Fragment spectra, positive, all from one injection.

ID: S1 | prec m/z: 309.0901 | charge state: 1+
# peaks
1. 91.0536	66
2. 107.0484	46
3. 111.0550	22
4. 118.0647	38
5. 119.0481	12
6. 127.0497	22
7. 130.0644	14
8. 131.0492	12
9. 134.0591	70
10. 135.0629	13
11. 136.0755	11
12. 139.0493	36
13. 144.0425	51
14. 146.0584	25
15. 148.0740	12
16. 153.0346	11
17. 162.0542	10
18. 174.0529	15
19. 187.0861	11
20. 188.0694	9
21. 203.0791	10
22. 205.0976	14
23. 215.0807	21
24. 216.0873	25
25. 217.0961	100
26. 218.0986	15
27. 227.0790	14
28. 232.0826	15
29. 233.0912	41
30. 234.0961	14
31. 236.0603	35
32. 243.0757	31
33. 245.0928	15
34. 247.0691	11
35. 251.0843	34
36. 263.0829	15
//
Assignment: Ion C14H17N2O4S+, likely [M+H]+ of C14H16N2O4S; structure open. Estimated probability 0.97. RT 3.5 min.
Fragment ions: 263.0829: C13H15N2O2S+ (loss of CH2O2); 251.0843: C12H15N2O2S+ (loss of C2H2O2); 247.0691: C12H11N2O4+ (loss of C2H6S); 243.0757: C13H11N2O3+ (loss of CH6OS); 236.0603: C11H12N2O2S+•; 233.0912: C12H13N2O3+ (loss of C2H4OS); 232.0826: C12H12N2O3+•; 217.0961: C12H13N2O2+ (loss of C2H4O2S); 216.0873: C12H12N2O2+•; 215.0807: C12H11N2O2+ (loss of C2H6O2S); 188.0694: C11H10NO2+ (loss of C3H7NO2S); 187.0861: C11H11N2O+ (loss of C3H6O3S); 162.0542: C9H8NO2+ (loss of C5H9NO2S); 148.0740: C9H10NO+ (loss of C5H7NO3S); 146.0584: C9H8NO+ (loss of C5H9NO3S); 139.0493: C6H7N2O2+ (loss of C8H10O2S); 136.0755: C8H10NO+ (loss of C6H7NO3S); 134.0591: C8H8NO+ (loss of C6H9NO3S); 131.0492: C9H7O+ (loss of C5H10N2O3S); 130.0644: C9H8N+ (loss of C5H9NO4S); 127.0497: C5H7N2O2+ (loss of C9H10O2S); 119.0481: C8H7O+ (loss of C6H10N2O3S); 118.0647: C8H8N+ (loss of C6H9NO4S); 111.0550: C5H7N2O+ (loss of C9H10O3S); 107.0484: C7H7O+; 91.0536: C7H7+
Ranked candidates for C14H16N2O4S [M+H]+: 21% Colletopiperazine, CSC1(CO)C(=O)N2c3c(O)cccc3CC2C(=O)N1C; 79% other

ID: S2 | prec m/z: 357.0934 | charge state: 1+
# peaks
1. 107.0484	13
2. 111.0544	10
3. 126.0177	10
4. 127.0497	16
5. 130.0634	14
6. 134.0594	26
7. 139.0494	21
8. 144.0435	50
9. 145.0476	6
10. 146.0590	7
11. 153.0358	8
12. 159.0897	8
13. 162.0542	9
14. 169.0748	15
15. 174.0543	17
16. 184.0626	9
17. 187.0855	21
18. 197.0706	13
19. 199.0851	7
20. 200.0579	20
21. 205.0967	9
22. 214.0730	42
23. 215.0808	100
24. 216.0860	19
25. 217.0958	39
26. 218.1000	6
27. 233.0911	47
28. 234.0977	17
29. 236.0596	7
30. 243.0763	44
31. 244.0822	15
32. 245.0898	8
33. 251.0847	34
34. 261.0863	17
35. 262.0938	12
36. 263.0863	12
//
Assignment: [M+H]+ of bisdethiobis(methylthio)gliotoxin (C15H20N2O4S2); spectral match. CSC1(CO)C(=O)N2C3C(=CC=CC3O)CC2(SC)C(=O)N1C. Belongs to Organic acids and derivatives > Carboxylic acids and derivatives. RT 3.5 min.
Fragment ions: 262.0938: C13H14N2O4+•; 261.0863: C13H13N2O4+ (loss of C2H8S2); 245.0898: C13H13N2O3+ (loss of C2H8OS2); 233.0911: C12H13N2O3+ (loss of C3H8OS2); 217.0958: C12H13N2O2+ (loss of C3H8O2S2); 215.0808: C12H11N2O2+ (loss of C3H10O2S2); 214.0730: C12H10N2O2+•; 205.0967: C11H13N2O2+ (loss of C4H8O2S2); 199.0851: C12H11N2O+ (loss of C3H10O3S2); 187.0855: C11H11N2O+ (loss of C4H10O3S2); 184.0626: C5H14NO4S+ (loss of C10H7NS); 174.0543: C10H8NO2+ (loss of C5H13NO2S2); 169.0748: C11H9N2+ (loss of C4H12O4S2); 162.0542: C9H8NO2+ (loss of C6H13NO2S2); 153.0358: C8H9OS+; 146.0590: C9H8NO+; 144.0435: C9H6NO+; 139.0494: C6H7N2O2+; 134.0594: C8H8NO+; 127.0497: C5H7N2O2+; 126.0177: C5H4NO3+; 111.0544: C5H7N2O+; 107.0484: C7H7O+

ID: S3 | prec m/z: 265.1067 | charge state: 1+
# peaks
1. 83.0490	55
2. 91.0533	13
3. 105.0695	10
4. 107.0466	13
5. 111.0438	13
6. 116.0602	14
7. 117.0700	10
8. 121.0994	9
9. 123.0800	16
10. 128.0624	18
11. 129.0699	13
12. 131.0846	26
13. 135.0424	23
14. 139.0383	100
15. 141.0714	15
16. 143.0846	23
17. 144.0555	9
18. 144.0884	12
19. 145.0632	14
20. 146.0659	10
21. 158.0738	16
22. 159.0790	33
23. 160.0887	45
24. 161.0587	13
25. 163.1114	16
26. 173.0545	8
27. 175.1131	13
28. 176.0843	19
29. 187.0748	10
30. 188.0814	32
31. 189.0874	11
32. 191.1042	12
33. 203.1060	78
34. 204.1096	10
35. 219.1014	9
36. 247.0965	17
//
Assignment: Ion C14H17O5+, likely [M+H]+ of C14H16O5; structure open. Estimated probability 0.95. RT 3.6 min.
Fragment ions: 219.1014: C13H15O3+ (loss of CH2O2); 203.1060: C13H15O2+ (loss of CH2O3); 188.0814: C12H12O2+•; 187.0748: C12H11O2+ (loss of C2H6O3); 163.1114: C11H15O+ (loss of C3H2O4); 161.0587: C10H9O2+ (loss of C4H8O3); 159.0790: C11H11O+ (loss of C3H6O4); 145.0632: C10H9O+ (loss of C4H8O4); 143.0846: C11H11+ (loss of C3H6O5); 139.0383: C7H7O3+ (loss of C7H10O2); 135.0424: C8H7O2+ (loss of C6H10O3); 131.0846: C10H11+ (loss of C4H6O5); 129.0699: C10H9+ (loss of C4H8O5); 117.0700: C9H9+ (loss of C5H8O5); 111.0438: C6H7O2+ (loss of C8H10O3); 105.0695: C8H9+ (loss of C6H8O5); 91.0533: C7H7+ (loss of C7H10O5); 83.0490: C5H7O+ (loss of C9H10O4)
Ranked candidates for C14H16O5 [M+H]+: 19% Infectopyrone, COc1cc(C(C)=CC(C)=CC(=O)O)oc(=O)c1C; 81% other

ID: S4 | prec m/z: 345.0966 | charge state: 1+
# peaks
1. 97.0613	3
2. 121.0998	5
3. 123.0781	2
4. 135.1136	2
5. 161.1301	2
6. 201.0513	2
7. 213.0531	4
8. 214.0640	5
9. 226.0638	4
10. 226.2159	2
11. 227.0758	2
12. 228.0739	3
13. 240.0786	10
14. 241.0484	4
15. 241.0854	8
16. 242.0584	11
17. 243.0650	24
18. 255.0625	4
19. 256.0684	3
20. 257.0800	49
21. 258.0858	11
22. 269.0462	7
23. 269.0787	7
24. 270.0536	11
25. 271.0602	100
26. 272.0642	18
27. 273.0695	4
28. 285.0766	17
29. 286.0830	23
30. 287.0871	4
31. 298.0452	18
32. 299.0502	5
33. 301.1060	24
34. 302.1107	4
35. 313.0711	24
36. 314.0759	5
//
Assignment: [M+H]+ of Trypacidin (C18H16O7); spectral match. COC(=O)C1=CC(=O)C=C(OC)C12Oc1cc(C)cc(OC)c1C2=O. Class: Organoheterocyclic compounds > Benzofurans. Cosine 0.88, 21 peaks. RT 4.0 min.
Fragment ions: 301.1060: C17H17O5+ (loss of CO2); 298.0452: C16H10O6+•; 286.0830: C16H14O5+•; 269.0787: C16H13O4+ (loss of C2H4O3); 257.0800: C15H13O4+ (loss of C3H4O3); 241.0854: C15H13O3+ (loss of C3H4O4); 241.0484: C14H9O4+ (loss of C4H8O3); 213.0531: C13H9O3+ (loss of C5H8O4)

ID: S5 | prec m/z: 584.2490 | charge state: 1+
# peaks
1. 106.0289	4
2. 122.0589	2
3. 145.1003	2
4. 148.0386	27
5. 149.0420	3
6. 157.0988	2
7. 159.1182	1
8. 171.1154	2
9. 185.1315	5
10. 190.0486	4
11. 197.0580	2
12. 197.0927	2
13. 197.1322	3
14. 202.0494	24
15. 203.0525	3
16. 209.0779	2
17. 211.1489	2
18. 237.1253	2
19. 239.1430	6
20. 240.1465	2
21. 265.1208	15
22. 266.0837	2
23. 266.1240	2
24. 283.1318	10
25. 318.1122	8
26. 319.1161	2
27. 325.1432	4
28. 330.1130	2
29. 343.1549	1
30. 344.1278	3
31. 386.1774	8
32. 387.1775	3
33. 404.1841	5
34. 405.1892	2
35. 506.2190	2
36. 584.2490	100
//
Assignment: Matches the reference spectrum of Pyripyropene A. Formula C31H37NO10, ion [M+H]+, structure O=c1oc(-c2cccnc2)cc2c1C(O)C1C3(C)CCC(OC(C)=O)C(C)(COC(C)=O)C3CC(OC(C)=O)C1(C)O2. Compound class: Lipids and lipid-like molecules / Steroids and steroid derivatives. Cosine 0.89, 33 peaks. RT 4.2 min.
Fragment ions: 584.2490: C31H38NO10+ (precursor); 404.1841: C25H26NO4+ (loss of C6H12O6); 387.1775: C22H27O6+ (loss of C9H11NO4); 386.1774: C18H28NO8+ (loss of C13H10O2); 325.1432: C23H19NO+•; 283.1318: C18H19O3+; 265.1208: C18H17O2+; 237.1253: C17H17O+; 202.0494: C11H8NO3+; 197.1322: C15H17+; 197.0580: C13H9O2+; 190.0486: C10H8NO3+; 185.1315: C14H17+; 171.1154: C13H15+; 148.0386: C8H6NO2+; 145.1003: C11H13+; 122.0589: C7H8NO+; 106.0289: C6H4NO+

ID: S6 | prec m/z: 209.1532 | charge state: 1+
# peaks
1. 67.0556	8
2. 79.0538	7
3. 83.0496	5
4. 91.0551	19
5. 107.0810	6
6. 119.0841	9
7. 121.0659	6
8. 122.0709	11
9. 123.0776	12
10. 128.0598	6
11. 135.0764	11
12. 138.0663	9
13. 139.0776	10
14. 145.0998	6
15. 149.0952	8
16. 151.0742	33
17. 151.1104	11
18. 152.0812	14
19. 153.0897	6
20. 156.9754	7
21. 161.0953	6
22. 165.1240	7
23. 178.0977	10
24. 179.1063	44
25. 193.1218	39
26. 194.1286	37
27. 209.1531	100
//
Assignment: Ion C13H21O2+, likely [M+H]+ of C13H20O2; structure open. Class: Pyrans. Estimated probability 0.93. RT 4.3 min.
Fragment ions: 209.1531: C13H21O2+ (precursor); 194.1286: C12H18O2+•; 193.1218: C12H17O2+ (loss of CH4); 179.1063: C11H15O2+ (loss of C2H6); 161.0953: C11H13O+ (loss of C2H8O); 153.0897: C9H13O2+ (loss of C4H8); 151.1104: C10H15O+ (loss of C3H6O); 151.0742: C9H11O2+ (loss of C4H10); 149.0952: C10H13O+ (loss of C3H8O); 145.0998: C11H13+ (loss of C2H8O2); 138.0663: C8H10O2+•; 119.0841: C9H11+ (loss of C4H10O2); 83.0496: C5H7O+ (loss of C8H14O); 79.0538: C6H7+ (loss of C7H14O2)

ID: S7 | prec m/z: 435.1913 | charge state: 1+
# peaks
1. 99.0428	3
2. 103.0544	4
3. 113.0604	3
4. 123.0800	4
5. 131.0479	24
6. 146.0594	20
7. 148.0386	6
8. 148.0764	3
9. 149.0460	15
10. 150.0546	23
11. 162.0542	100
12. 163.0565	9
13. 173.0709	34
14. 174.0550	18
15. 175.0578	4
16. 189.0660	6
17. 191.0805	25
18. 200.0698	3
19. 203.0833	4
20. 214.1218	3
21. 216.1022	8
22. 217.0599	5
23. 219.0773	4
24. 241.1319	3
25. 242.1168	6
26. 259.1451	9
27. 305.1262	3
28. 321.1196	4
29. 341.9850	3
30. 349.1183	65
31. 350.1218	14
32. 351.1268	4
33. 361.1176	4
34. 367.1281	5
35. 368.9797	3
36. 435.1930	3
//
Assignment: Composition C25H27N2O5+; not identified further. Class: Carboxylic acids and derivatives. Estimated probability 0.92. RT 4.3 min.
Fragment ions: 435.1930: C25H27N2O5+ (precursor); 367.1281: C20H19N2O5+ (loss of C5H8); 242.1168: C15H16NO2+ (loss of C10H11NO3); 217.0599: C11H9N2O3+; 191.0805: C10H11N2O2+; 173.0709: C10H9N2O+; 162.0542: C9H8NO2+; 150.0546: C8H8NO2+; 149.0460: C8H7NO2+•; 148.0386: C8H6NO2+; 146.0594: C9H8NO+; 131.0479: C9H7O+

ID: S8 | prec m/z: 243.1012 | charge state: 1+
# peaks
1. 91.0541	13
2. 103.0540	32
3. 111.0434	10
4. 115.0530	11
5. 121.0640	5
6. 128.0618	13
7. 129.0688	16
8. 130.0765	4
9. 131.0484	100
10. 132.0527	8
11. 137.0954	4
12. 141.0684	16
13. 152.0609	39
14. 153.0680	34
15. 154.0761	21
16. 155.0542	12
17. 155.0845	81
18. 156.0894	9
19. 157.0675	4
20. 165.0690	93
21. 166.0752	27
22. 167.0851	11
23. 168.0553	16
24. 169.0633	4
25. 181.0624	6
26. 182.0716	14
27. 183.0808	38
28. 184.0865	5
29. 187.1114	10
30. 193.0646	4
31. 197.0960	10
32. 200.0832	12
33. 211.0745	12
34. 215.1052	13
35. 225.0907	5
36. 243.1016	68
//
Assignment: Level 3: related to the [M+H]+ ion of Desmethoxyyangonin, COc1cc(C=Cc2ccccc2)oc(=O)c1, with +CH2 (+14.0157 Da). 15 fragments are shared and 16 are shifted. Ion C15H15O3+, neutral C15H14O3. Treat the relationship as a lead only. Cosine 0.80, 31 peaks. RT 4.4 min.
Fragment ions: 243.1016: C15H15O3+ (precursor); 225.0907: C15H13O2+ (loss of H2O); 215.1052: C14H15O2+ (loss of CO); 211.0745: C14H11O2+ (loss of CH4O); 197.0960: C14H13O+ (loss of CH2O2); 187.1114: C13H15O+ (loss of C2O2); 182.0716: C13H10O+•; 169.0633: C12H9O+ (loss of C3H6O2); 168.0553: C12H8O+•; 167.0851: C13H11+ (loss of C2H4O3); 165.0690: C13H9+ (loss of C2H6O3); 155.0845: C12H11+ (loss of C3H4O3); 154.0761: C12H10+•; 152.0609: C12H8+•; 141.0684: C11H9+ (loss of C4H6O3); 131.0484: C9H7O+ (loss of C6H8O2); 129.0688: C10H9+ (loss of C5H6O3); 128.0618: C10H8+•; 115.0530: C9H7+ (loss of C6H8O3); 103.0540: C8H7+ (loss of C7H8O3); 91.0541: C7H7+ (loss of C8H8O3)

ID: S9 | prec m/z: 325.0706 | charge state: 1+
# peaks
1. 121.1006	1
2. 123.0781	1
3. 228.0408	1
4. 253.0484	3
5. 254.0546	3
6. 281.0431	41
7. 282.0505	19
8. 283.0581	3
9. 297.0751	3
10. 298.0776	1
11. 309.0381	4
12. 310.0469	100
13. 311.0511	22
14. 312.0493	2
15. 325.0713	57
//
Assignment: Putatively Sterigmatocystin (C18H12O6, [M+H]+): COc1cc2c(c3oc4cccc(O)c4c(=O)c13)C1C=COC1O2. Class: Phenylpropanoids and polyketides > Sterigmatocystins. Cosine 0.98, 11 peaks. RT 4.5 min.
Fragment ions: 325.0713: C18H13O6+ (precursor); 309.0381: C17H9O6+ (loss of CH4); 297.0751: C17H13O5+ (loss of CO); 283.0581: C16H11O5+ (loss of C2H2O); 282.0505: C16H10O5+•; 281.0431: C16H9O5+ (loss of C2H4O); 253.0484: C15H9O4+ (loss of C3H4O2)

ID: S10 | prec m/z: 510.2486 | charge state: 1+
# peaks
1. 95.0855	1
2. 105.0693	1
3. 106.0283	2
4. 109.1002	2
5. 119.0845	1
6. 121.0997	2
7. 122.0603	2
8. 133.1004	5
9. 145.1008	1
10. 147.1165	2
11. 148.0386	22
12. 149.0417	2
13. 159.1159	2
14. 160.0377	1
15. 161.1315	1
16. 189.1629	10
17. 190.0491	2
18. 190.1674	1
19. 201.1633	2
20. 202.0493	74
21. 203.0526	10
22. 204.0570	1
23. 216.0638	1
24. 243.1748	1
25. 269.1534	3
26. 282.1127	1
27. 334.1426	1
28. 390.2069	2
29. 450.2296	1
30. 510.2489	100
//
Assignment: Pyripyropene O, C29H35NO7, [M+H]+, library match (level 2). SMILES CC(=O)OCC1(C)C(OC(C)=O)CCC2(C)C3Cc4c(cc(-c5cccnc5)oc4=O)OC3(C)CCC12. Compound class: Lipids and lipid-like molecules > Steroids and steroid derivatives. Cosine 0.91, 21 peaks. RT 4.5 min.
Fragment ions: 510.2489: C29H36NO7+ (precursor); 334.1426: C21H20NO3+ (loss of C8H16O4); 216.0638: C12H10NO3+; 202.0493: C11H8NO3+; 201.1633: C15H21+; 190.0491: C10H8NO3+; 189.1629: C14H21+; 161.1315: C12H17+; 160.0377: C9H6NO2+; 159.1159: C12H15+; 148.0386: C8H6NO2+; 147.1165: C11H15+; 145.1008: C11H13+; 133.1004: C10H13+; 122.0603: C7H8NO+; 121.0997: C9H13+; 119.0845: C9H11+; 109.1002: C8H13+; 106.0283: C6H4NO+; 105.0693: C8H9+; 95.0855: C7H11+

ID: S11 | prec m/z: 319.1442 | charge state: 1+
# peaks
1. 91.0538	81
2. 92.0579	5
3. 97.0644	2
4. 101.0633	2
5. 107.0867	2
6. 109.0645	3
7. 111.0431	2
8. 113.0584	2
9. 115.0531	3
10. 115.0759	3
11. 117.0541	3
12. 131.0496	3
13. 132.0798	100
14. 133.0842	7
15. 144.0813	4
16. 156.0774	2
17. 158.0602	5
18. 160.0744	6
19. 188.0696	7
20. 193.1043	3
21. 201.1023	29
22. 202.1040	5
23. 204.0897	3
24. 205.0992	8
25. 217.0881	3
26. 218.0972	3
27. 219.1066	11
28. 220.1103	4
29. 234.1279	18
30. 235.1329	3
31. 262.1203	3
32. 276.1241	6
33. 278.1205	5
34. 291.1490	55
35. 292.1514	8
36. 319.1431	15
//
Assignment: Ion C20H19N2O2+, likely [M+H]+ of C20H18N2O2; structure open. Estimated probability 0.97. RT 4.6 min.
Fragment ions: 319.1431: C20H19N2O2+ (precursor); 205.0992: C16H13+ (loss of C4H6N2O2); 188.0696: C11H10NO2+ (loss of C9H9N); 160.0744: C10H10NO+ (loss of C10H9NO); 158.0602: C10H8NO+ (loss of C10H11NO); 132.0798: C9H10N+ (loss of C11H9NO2); 91.0538: C7H7+
Ranked candidates for C20H18N2O2 [M+H]+: 48% 3,6-dibenzylidene-1,4-dimethylpiperazine-2,5-dione, Cn1c(=O)c(=Cc2ccccc2)n(C)c(=O)c1=Cc1ccccc1; 52% other

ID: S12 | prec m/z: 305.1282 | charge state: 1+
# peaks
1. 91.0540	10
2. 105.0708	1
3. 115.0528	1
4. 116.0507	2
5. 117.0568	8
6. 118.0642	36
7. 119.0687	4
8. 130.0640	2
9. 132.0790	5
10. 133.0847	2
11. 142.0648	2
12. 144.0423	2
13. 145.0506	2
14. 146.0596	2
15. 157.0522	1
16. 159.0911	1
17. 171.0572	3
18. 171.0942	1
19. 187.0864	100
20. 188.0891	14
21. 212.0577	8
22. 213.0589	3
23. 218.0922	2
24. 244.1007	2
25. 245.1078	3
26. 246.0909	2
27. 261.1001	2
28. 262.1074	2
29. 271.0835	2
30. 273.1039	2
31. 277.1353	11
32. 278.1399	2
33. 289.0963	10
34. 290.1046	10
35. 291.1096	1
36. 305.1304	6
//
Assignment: Ion C19H17N2O2+, likely [M+H]+ of C19H16N2O2; structure open. Class: Diazines. Estimated probability 0.96. RT 4.8 min.
Fragment ions: 305.1304: C19H17N2O2+ (precursor); 289.0963: C18H13N2O2+ (loss of CH4); 187.0864: C11H11N2O+ (loss of C8H6O); 118.0642: C8H8N+ (loss of C11H9NO2); 91.0540: C7H7+
Ranked candidates for C19H16N2O2 [M+H]+: 48% 3,6-dibenzylidene-5-methoxypyrazin-2-one, COc1nc(=Cc2ccccc2)c(=O)[nH]c1=Cc1ccccc1; 4% 3,6-dibenzylidene-1-methylpiperazine-2,5-dione, Cn1c(=Cc2ccccc2)c(O)nc(=Cc2ccccc2)c1=O; 48% other

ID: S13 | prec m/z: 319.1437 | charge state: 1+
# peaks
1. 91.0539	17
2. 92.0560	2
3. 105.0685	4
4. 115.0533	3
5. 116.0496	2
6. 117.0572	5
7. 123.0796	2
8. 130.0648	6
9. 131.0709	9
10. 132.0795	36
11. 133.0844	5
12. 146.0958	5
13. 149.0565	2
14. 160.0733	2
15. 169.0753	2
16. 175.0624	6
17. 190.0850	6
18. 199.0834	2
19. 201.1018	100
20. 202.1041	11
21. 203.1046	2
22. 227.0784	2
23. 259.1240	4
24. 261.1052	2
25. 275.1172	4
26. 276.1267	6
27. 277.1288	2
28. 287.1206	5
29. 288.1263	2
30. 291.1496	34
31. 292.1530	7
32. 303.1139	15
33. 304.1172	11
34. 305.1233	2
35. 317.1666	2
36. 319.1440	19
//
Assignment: Ion C20H19N2O2+, likely [M+H]+ of C20H18N2O2; structure open. Class: Diazines. Estimated probability 0.91. RT 5.4 min.
Fragment ions: 319.1440: C20H19N2O2+ (precursor); 275.1172: C18H15N2O+ (loss of C2H4O); 201.1018: C12H13N2O+ (loss of C8H6O); 190.0850: C11H12NO2+ (loss of C9H7N); 146.0958: C10H12N+ (loss of C10H7NO2); 132.0795: C9H10N+ (loss of C11H9NO2); 130.0648: C9H8N+ (loss of C11H11NO2); 105.0685: C8H9+; 91.0539: C7H7+
Ranked candidates for C20H18N2O2 [M+H]+: 12% 3,6-dibenzylidene-1,4-dimethylpiperazine-2,5-dione, Cn1c(=O)c(=Cc2ccccc2)n(C)c(=O)c1=Cc1ccccc1; 12% 3,6-dibenzylidene-5-methoxy-1-methylpyrazin-2-one, COc1nc(=Cc2ccccc2)c(=O)n(C)c1=Cc1ccccc1 (in silico); 76% other

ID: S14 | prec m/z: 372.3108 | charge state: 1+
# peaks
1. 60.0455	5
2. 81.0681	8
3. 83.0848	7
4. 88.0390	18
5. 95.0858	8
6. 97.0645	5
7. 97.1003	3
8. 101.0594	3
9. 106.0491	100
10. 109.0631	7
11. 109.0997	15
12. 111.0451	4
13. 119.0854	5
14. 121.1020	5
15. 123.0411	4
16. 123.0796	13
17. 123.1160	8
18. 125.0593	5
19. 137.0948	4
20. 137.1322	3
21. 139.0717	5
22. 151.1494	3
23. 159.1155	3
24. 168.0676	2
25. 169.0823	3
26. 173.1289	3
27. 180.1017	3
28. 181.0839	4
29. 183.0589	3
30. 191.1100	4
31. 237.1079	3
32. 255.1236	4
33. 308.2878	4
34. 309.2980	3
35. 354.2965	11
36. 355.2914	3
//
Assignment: Composition C21H42NO4+; not identified further. Class: Carboxylic acids and derivatives. Estimated probability 1.00. RT 5.9 min.
Fragment ions: 137.0948: C9H13O+; 125.0593: C7H9O2+; 123.1160: C9H15+; 119.0854: C9H11+; 109.0997: C8H13+; 106.0491: C3H8NO3+; 97.0645: C6H9O+; 95.0858: C7H11+; 88.0390: C3H6NO2+; 83.0848: C6H11+

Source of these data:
Instrument: impact HD
Preparation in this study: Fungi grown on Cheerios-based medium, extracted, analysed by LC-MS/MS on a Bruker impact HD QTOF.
Run type: medium control
Method: LC-MS/MS, Bruker impact HD
Medium: Cheerios-based medium
Project: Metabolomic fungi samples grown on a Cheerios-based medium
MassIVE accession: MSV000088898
